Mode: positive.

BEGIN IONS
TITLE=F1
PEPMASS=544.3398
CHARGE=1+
60.081 4
86.097 13 C5H12N+
104.107 96 C5H14NO+
125.000 4 C2H6O4P+
184.073 100 C5H15NO4P+
526.331 6 C28H49NO6P+ (H2O lost)
544.340 31 precursor
END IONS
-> Fragments are those of a lysophosphatidylcholine. Mass fits LPC 20:4, C28H50NO7P, as [M+H]+. Double-bond position and branching are not determined. Observed at 22.3 min.

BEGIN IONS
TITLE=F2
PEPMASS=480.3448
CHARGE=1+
60.081 3
86.097 6 C5H12N+
104.107 100 C5H14NO+
184.073 10 C5H15NO4P+
480.345 29 precursor
END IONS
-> Composition C24H51NO6P+; not identified further. Observed at 22.4 min.

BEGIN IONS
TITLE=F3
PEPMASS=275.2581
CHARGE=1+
57.071 56 C4H9+
71.086 53 C5H11+
78.092 4
85.102 26 C6H13+
88.076 5
89.060 100
90.063 4
99.117 5 C7H15+
107.070 98 C4H11O3+
245.051 5
END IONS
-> Composition C16H35O3+; not identified further. Observed at 22.5 min.

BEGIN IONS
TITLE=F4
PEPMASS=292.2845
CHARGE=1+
57.071 23 C4H9+
69.070 11 C5H9+
71.086 23 C5H11+
85.102 20 C6H13+
89.060 57
107.071 100 C4H11O3+
161.060 35
165.091 11
179.070 12
275.258 20
END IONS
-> C16H38NO3+; most likely C16H34O3 as [M+NH4]+. No structure assigned. Observed at 22.5 min.
Ranked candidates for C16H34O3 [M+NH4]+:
  2-(2-dodecoxyethoxy)ethanol, CCCCCCCCCCCCOCCOCCO: 0.40
  2-[2-(9-methylundecoxy)ethoxy]ethanol, CCC(C)CCCCCCCCOCCOCCO: 0.04
  something else: 0.56

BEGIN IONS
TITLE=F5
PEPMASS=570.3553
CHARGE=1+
60.081 3
86.097 10 C5H12N+
104.107 88 C5H14NO+
125.000 3
184.073 100 C5H15NO4P+
552.344 8 C30H51NO6P+ (H2O lost)
570.355 29 precursor
END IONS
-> Fragments are those of a lysophosphatidylcholine. Mass fits LPC 22:5, C30H52NO7P, as [M+H]+. The chain is known only by its carbons and double bonds. Observed at 22.5 min.

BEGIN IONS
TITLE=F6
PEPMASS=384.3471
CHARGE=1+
65.039 91 C5H5+
69.070 69 C5H9+
83.086 49 C6H11+
95.086 32 C7H11+
142.159 59 C9H20N+
175.148 49 C13H19+
193.160 33 C13H21O+
210.185 48 C13H24NO+
228.196 100 C13H26NO2+
242.211 47 C14H28NO2+
END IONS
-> C23H46NO3+; most likely C23H45NO3 as [M+H]+. No structure assigned. Observed at 22.6 min.

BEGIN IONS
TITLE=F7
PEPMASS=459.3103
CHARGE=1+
69.070 24 C5H9+
83.086 10 C6H11+
125.133 11 C9H17+
149.133 29 C11H17+
191.107 19 C12H15O2+
219.211 10 C16H27+
245.154 9 C16H21O2+
315.232 100 C21H31O2+
316.235 11
333.242 8 C21H33O3+
END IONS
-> Composition C28H43O5+; not identified further. Observed at 22.6 min.

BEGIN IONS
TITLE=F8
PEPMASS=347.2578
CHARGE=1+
69.070 32 C5H9+
95.086 57 C7H11+
97.101 35 C7H13+
109.101 30 C8H13+
123.117 37 C9H15+
149.132 42 C11H17+
163.148 31 C12H19+
177.163 25 C13H21+
231.138 33 C15H19O2+
329.247 100 C22H33O2+ (H2O lost)
END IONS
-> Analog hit: FA 20:3 | [M+H-H2O]+ | delta +58.0055 | +C2H2O2. That gives C22H35O3+. The link is tentative. Observed at 22.7 min.

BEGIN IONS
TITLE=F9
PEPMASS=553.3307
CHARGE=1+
95.049 16 C6H7O+
121.065 24 C8H9O+
121.101 24 C9H13+
133.101 17 C10H13+
171.117 17 C13H15+
181.122 17 C11H17O2+
211.148 51 C16H19+
225.163 16 C17H21+
319.205 31 C23H27O+
553.332 100 precursor
END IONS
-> Formula only (level 4): ion C37H45O4+; adduct uncertain. Observed at 22.7 min.

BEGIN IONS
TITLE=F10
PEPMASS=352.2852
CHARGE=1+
67.055 15 C5H7+
81.070 35 C6H9+
83.086 15 C6H11+
95.086 61 C7H11+
97.102 16 C7H13+
109.102 30 C8H13+
123.117 25 C9H15+
317.248 100 C21H33O2+ (H2O + NH3 lost)
335.257 26
335.295 56
END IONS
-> C21H38NO3+; most likely C21H34O3 as [M+NH4]+. No structure assigned. Observed at 22.8 min.

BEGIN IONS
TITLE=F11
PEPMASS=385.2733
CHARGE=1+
67.055 37 C5H7+
79.055 37 C6H7+
81.070 40 C6H9+
91.055 38 C7H7+
93.070 46 C7H9+
95.086 30 C7H11+
105.070 22 C8H9+
119.086 27 C9H11+
131.086 25 C10H11+
385.273 100 precursor
END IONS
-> Composition C25H37O3+; not identified further. Observed at 22.9 min.

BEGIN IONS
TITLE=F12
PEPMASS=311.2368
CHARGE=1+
171.116 4 C13H15+
209.133 3 C16H17+
211.148 4 C16H19+
213.164 4 C16H21+ (C6H10O lost)
223.148 4 C17H19+ (C5H12O lost)
227.179 6 C17H23+ (C5H8O lost)
267.211 3 C20H27+ (C2H4O lost)
293.226 26 C22H29+ (H2O lost)
294.230 4
311.237 100 precursor
END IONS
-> Composition C22H31O+; not identified further. Observed at 22.9 min.

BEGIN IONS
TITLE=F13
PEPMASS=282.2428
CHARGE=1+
67.055 62 C5H7+
81.070 100 C6H9+
95.086 81 C7H11+
109.101 53 C8H13+
121.101 31 C9H13+
123.117 40 C9H15+
135.117 38 C10H15+
137.132 24 C10H17+
149.133 35 C11H17+
215.180 42 C16H23+ (CH9NO2 lost)
END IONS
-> Composition C17H32NO2+; not identified further. Observed at 23.0 min.

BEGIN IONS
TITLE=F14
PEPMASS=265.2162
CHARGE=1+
67.055 63 C5H7+
81.070 100 C6H9+
95.086 88 C7H11+
109.101 62 C8H13+
123.117 55 C9H15+
135.117 45 C10H15+
137.133 39 C10H17+
215.180 61 C16H23+ (CH6O2 lost)
233.190 54 C16H25O+ (CH4O lost)
265.216 78 precursor
END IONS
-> Composition C17H29O2+; not identified further. Observed at 23.0 min.

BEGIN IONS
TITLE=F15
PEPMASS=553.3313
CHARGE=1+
121.065 23 C8H9O+
121.101 27 C9H13+
133.101 21 C10H13+
157.101 16 C12H13+
171.117 19 C13H15+
211.148 49 C16H19+
225.164 22 C17H21+
237.164 19 C18H21+
319.206 22 C23H27O+
553.331 100 precursor
END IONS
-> Precursor ion composition C37H45O4+; no structure assigned. Observed at 23.0 min.

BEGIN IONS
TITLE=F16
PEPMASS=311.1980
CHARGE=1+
109.101 3 C8H13+
266.187 3
311.198 100 precursor
END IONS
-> Composition C19H28NaO2+; not identified further. This ion alone may not settle the call. Observed at 23.1 min.

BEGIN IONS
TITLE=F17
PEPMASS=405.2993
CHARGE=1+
95.086 13 C7H11+
121.102 18 C9H13+
133.101 13 C10H13+
135.117 14 C10H15+
161.132 13 C12H17+
175.148 13 C13H19+
201.164 15 C15H21+
295.243 18 C22H31+
313.253 55 C22H33O+ (C3H8O3 lost)
405.300 100 precursor
END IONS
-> Composition C25H41O4+; not identified further. Likely class: Glycerolipids. Observed at 23.2 min.

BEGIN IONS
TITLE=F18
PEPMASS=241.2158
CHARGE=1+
69.070 59 C5H9+
81.070 30 C6H9+
83.086 31 C6H11+
95.086 39 C7H11+
97.102 35 C7H13+
109.101 32 C8H13+
121.101 48 C9H13+
135.117 58
191.179 100 C14H23+ (CH6O2 lost)
209.190 63 C14H25O+ (CH4O lost)
END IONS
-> C15H29O2+; most likely C15H28O2 as [M+H]+. No structure assigned. Observed at 23.2 min.

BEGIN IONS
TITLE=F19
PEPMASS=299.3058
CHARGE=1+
69.070 23 C5H9+
71.086 24 C5H11+
83.086 25 C6H11+
95.086 23 C7H11+
97.102 27 C7H13+
135.117 18 C10H15+
247.241 30
265.253 34
282.280 100 C18H36NO+ (NH3 lost)
283.283 17
END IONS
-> C18H39N2O+; most likely C18H38N2O as [M+H]+. No structure assigned. Observed at 23.3 min.

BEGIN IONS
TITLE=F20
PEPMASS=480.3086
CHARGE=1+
62.061 13 C2H8NO+
265.253 4 C18H33O+
308.295 12 C20H38NO+
339.289 100 C21H39O3+
340.293 11
419.257 4
END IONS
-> LPE 18:1, C23H46NO7P, [M+H]+; lysophosphatidylethanolamine by its class-specific fragments. Observed at 23.4 min.

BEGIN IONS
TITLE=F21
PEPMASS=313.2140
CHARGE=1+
57.034 20 C3H5O+
57.071 71 C4H9+
71.086 61 C5H11+
81.070 24 C6H9+
83.086 26 C6H11+
85.102 49 C6H13+
95.086 38 C7H11+
109.101 24 C8H13+
257.248 16
313.216 100 precursor
END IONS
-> Composition C19H30NaO2+; not identified further. This ion alone may not settle the call. Observed at 23.4 min.

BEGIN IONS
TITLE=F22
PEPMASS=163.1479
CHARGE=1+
67.055 13 C5H7+ (C7H12 lost)
79.055 14 C6H7+ (C6H12 lost)
81.070 29 C6H9+ (C6H10 lost)
84.960 18
93.070 23 C7H9+ (C5H10 lost)
95.086 15 C7H11+ (C5H8 lost)
107.086 32 C8H11+ (C4H8 lost)
121.101 37 C9H13+ (C3H6 lost)
135.117 15 C10H15+ (C2H4 lost)
163.148 100 precursor
END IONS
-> Composition C12H19+; not identified further. Observed at 23.5 min.

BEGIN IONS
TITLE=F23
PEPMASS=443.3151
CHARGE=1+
69.070 23 C5H9+
81.070 25 C6H9+
83.086 17 C6H11+
95.086 12 C7H11+
97.101 12 C7H13+
109.102 13 C8H13+
123.117 12 C9H15+
407.295 12 C28H39O2+ (2 H2O lost)
425.304 10
443.316 100 precursor
END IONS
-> Composition C28H43O4+; not identified further. Observed at 23.5 min.

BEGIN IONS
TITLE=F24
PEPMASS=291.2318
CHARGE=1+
95.086 12 C7H11+
109.101 13 C8H13+
121.101 23 C9H13+
135.117 22 C10H15+
149.132 16 C11H17+
163.148 19 C12H19+
175.148 11 C13H19+
241.194 15
259.206 23 C18H27O+ (CH4O lost)
291.232 100 precursor
END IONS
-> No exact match. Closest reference: FA 18:3;O ([M+H-H2O]+ 277.2162), shifted by +14.0157 (+CH2). Ion formula C19H31O2+. Most simply one more CH2 (methylated form or homolog), position undetermined. The link is tentative. Observed at 23.5 min.

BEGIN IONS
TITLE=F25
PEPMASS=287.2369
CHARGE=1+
71.086 9 C5H11+
105.070 14 C8H9+
117.070 9 C9H9+
131.086 12 C10H11+
157.101 7 C12H13+
161.096 9 C11H13O+
175.112 7 C12H15O+
243.211 9 C18H27+ (C2H4O lost)
269.226 33 C20H29+ (H2O lost)
287.237 100 precursor
END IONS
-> Composition C20H31O+; not identified further. Observed at 23.6 min.

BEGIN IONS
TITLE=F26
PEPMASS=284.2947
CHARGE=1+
57.071 3 C4H9+
60.045 13 C2H6NO+
69.070 1 C5H9+
71.086 3 C5H11+
81.070 1 C6H9+
83.086 1 C6H11+
85.101 2 C6H13+
95.086 2 C7H11+
121.102 1 C9H13+
284.295 100 precursor
END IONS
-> C18H38NO+; most likely C18H37NO as [M+H]+. No structure assigned. Observed at 23.6 min.
Ranked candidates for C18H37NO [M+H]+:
  N-hexadecylacetamide, CCCCCCCCCCCCCCCCNC(C)=O: 0.40
  something else: 0.60

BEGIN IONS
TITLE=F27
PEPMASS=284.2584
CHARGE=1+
57.070 69 C4H9+
60.045 100 C2H6NO+
69.070 70 C5H9+
71.086 68 C5H11+
81.070 64 C6H9+
83.086 42 C6H11+
95.086 71 C7H11+
97.101 70 C7H13+
217.195 82 C16H25+ (CH9NO2 lost)
235.205 63 C16H27O+ (CH7NO lost)
END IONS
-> Composition C17H34NO2+; not identified further. Observed at 23.6 min.

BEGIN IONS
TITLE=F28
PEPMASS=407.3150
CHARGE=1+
81.070 18 C6H9+
95.086 19 C7H11+
105.070 18 C8H9+
121.101 24 C9H13+
135.117 19 C10H15+
203.180 23 C15H23+
217.195 20 C16H25+
297.258 27 C22H33+
315.268 84 C22H35O+ (C3H8O3 lost)
407.316 100 precursor
END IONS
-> Composition C25H43O4+; not identified further. Observed at 23.7 min.

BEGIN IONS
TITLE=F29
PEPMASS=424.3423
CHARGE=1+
67.055 48 C5H7+
69.070 43 C5H9+
81.070 52 C6H9+
95.086 55 C7H11+
105.070 48 C8H9+
121.101 68 C9H13+
133.101 45 C10H13+
135.117 44 C10H15+
297.258 44 C22H33+
315.268 100 C22H35O+
END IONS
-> C25H46NO4+; most likely C25H42O4 as [M+NH4]+. No structure assigned. Observed at 23.7 min.

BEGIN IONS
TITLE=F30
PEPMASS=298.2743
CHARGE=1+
57.071 100 C4H9+
71.086 87 C5H11+
81.070 53 C6H9+
85.102 33 C6H13+
95.086 38 C7H11+
104.108 47 C5H14NO+
121.101 30 C9H13+
174.099 53
184.073 28
185.133 31
END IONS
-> Composition C18H36NO2+; not identified further. Observed at 23.7 min.

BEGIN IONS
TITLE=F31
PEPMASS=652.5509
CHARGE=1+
60.081 10
85.029 28 C4H5O2+
95.086 11 C7H11+
109.101 8 C8H13+
165.164 12 C12H21+
184.073 8 C9H12O4+•
189.164 7 C14H21+
207.175 16 C14H23O+
309.206 5 C18H29O4+
652.551 100 precursor
END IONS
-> The ion is best explained as C39H74NO6+. Observed at 23.8 min.

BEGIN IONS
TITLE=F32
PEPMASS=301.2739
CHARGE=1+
57.071 100 C4H9+
69.070 25 C5H9+
71.086 92 C5H11+
81.070 46 C6H9+
83.086 66 C6H11+
85.102 71 C6H13+
95.086 88 C7H11+
97.102 32 C7H13+
109.101 46 C8H13+
239.237 60 C16H31O+ (C2H6O2 lost)
END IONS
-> C18H37O3+; most likely C18H36O3 as [M+H]+. No structure assigned. Observed at 23.8 min.
Ranked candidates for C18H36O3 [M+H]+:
  2-Hydroxyethyl palmitate, CCCCCCCCCCCCCCCC(=O)OCCO: 0.50
  2-hydroxypropyl pentadecanoate, CCCCCCCCCCCCCCC(=O)OCC(C)O: 0.04
  something else: 0.46

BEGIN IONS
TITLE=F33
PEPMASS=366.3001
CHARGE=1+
57.070 9 C4H9+
95.086 27 C7H11+
97.101 17 C7H13+
123.117 9 C9H15+
191.106 9 C12H15O2+
221.226 9 C16H29+
317.247 100 C21H33O2+ (CH7NO lost)
318.252 21
339.219 17
349.273 43 C22H37O3+ (NH3 lost)
END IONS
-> C22H40NO3+; most likely C22H36O3 as [M+NH4]+. No structure assigned. Observed at 23.9 min.

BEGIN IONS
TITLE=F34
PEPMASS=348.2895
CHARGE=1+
81.070 10 C6H9+
83.086 9 C6H11+
95.086 53 C7H11+
97.101 13 C7H13+
109.101 14 C8H13+
123.117 11 C9H15+
137.133 9 C10H17+
191.107 14 C12H15O2+
221.226 17 C16H29+
317.247 100 C21H33O2+ (CH5N lost)
END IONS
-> Composition C22H38NO2+; not identified further. Observed at 23.9 min.

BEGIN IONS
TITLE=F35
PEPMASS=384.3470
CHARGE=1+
57.071 11 C4H9+
81.070 11 C6H9+
83.086 16 C6H11+
95.086 10 C7H11+
97.101 16 C7H13+
111.117 12 C8H15+
303.305 14 C22H39+ (CH7NO3 lost)
321.315 27 C22H41O+ (CH5NO2 lost)
338.341 100 C22H44NO+ (CH2O2 lost)
339.345 15
END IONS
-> C23H46NO3+; most likely C23H45NO3 as [M+H]+. No structure assigned. Observed at 23.9 min.
Ranked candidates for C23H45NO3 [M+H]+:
  23-amino-23-oxotricosanoic acid, NC(=O)CCCCCCCCCCCCCCCCCCCCCC(=O)O: 0.09
  2-amino-8-oxotricosanoic acid, CCCCCCCCCCCCCCCC(=O)CCCCCC(N)C(=O)O: 0.05
  something else: 0.86

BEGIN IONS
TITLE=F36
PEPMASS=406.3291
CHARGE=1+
360.324 71 C22H43NNaO+ (CH2O2 lost)
361.327 9
406.330 100 precursor
END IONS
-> C23H45NNaO3+; most likely C23H45NO3 as [M+Na]+. No structure assigned. This ion alone may not settle the call. Observed at 23.9 min.

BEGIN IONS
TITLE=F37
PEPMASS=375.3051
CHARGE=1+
57.071 5 C4H9+
69.070 21 C5H9+
83.086 7 C6H11+
157.101 5 C12H13+
209.132 3 C16H17+
223.149 5 C17H19+
249.164 21 C19H21+
250.171 12 C19H22+•
251.179 13 C19H23+
375.305 100 precursor
END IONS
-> Composition C28H39+; not identified further. Observed at 23.9 min.

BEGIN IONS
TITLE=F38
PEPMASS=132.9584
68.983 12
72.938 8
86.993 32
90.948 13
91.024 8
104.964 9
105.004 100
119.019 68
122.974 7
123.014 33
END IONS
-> No annotation. Observed at 23.9 min.

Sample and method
Sample origin: Pavona decussata
Instrument: ThermoTM Q-ExactiveTM mass spectrometer
Preparation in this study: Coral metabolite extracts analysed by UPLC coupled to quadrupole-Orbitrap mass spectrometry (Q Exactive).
Material: coral
Study: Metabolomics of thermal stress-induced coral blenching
